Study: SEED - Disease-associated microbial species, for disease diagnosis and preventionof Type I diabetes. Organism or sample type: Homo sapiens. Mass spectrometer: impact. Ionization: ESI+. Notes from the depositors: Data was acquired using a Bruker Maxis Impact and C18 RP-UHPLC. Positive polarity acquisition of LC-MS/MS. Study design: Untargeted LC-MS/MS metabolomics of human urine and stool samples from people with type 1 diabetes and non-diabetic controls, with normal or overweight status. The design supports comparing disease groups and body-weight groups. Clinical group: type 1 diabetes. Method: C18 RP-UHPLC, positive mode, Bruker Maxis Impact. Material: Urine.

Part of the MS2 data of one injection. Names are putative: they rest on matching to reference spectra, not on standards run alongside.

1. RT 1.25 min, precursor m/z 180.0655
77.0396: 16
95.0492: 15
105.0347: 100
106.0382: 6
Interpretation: Ion formula C9H10NO3+; adduct and structure open. Likely class: Benzene and substituted derivatives. Estimated probability 1.00.
Peak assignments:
77.0396 C6H5+ (C3H5NO3 lost)
95.0492 C6H7O+ (C3H3NO2 lost)
105.0347 C7H5O+ (C2H5NO2 lost)

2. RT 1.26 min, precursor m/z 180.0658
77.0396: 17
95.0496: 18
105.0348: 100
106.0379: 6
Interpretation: Ion formula C9H10NO3+; adduct and structure open. Likely class: Benzene and substituted derivatives. Estimated probability 1.00.
Peak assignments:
77.0396 C6H5+ (C3H5NO3 lost)
95.0496 C6H7O+ (C3H3NO2 lost)
105.0348 C7H5O+ (C2H5NO2 lost)

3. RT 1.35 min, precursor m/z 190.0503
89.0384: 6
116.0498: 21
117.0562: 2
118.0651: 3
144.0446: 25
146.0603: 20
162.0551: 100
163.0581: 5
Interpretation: C10H7NO3, seen as [M+H]+. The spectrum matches Kynurenic acid, O=C(O)c1cc(=O)c2ccccc2[nH]1 (MSI level 2). Ambiguous: 1-oxo-1,2-dihydroisoquinoline-3-carboxylic acid (O=C(O)c1cc2ccccc2c(=O)[nH]1) fits too. Compound class: Organoheterocyclic compounds / Quinolines and derivatives.
Peak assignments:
89.0384 C7H5+ (C3H3NO3 lost)
116.0498 C8H6N+ (C2H2O3 lost)
144.0446 C9H6NO+ (CH2O2 lost)
162.0551 C9H8NO2+ (CO lost)

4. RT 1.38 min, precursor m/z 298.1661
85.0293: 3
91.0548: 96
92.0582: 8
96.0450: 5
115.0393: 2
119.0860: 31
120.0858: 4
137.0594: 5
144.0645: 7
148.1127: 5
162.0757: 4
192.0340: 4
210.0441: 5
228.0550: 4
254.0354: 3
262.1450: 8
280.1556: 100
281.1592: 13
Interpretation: Ion C15H24NO5+, likely [M+H]+ of C15H23NO5; structure open. Estimated probability 0.98.
Peak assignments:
91.0548 C7H7+
96.0450 C5H6NO+
119.0860 C9H11+ (C6H13NO5 lost)
137.0594 C8H9O2+ (C7H15NO3 lost)
144.0645 C6H10NO3+ (C9H14O2 lost)
148.1127 C10H14N+ (C5H10O5 lost)
162.0757 C6H12NO4+ (C9H12O lost)
262.1450 C15H20NO3+ (2 H2O lost)
280.1556 C15H22NO4+ (H2O lost)

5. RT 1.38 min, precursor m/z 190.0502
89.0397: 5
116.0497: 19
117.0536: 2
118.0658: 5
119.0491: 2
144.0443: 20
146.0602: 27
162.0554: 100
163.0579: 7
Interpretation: Tentative: Kynurenic acid (C10H7NO3, [M+H]+), O=C(O)c1cc(=O)c2ccccc2[nH]1, or a close isomer. Could also be 1-oxo-1,2-dihydroisoquinoline-3-carboxylic acid (O=C(O)c1cc2ccccc2c(=O)[nH]1). Compound class: Organoheterocyclic compounds > Quinolines and derivatives.
Peak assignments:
89.0397 C7H5+ (C3H3NO3 lost)
116.0497 C8H6N+ (C2H2O3 lost)
144.0443 C9H6NO+ (CH2O2 lost)
162.0554 C9H8NO2+ (CO lost)
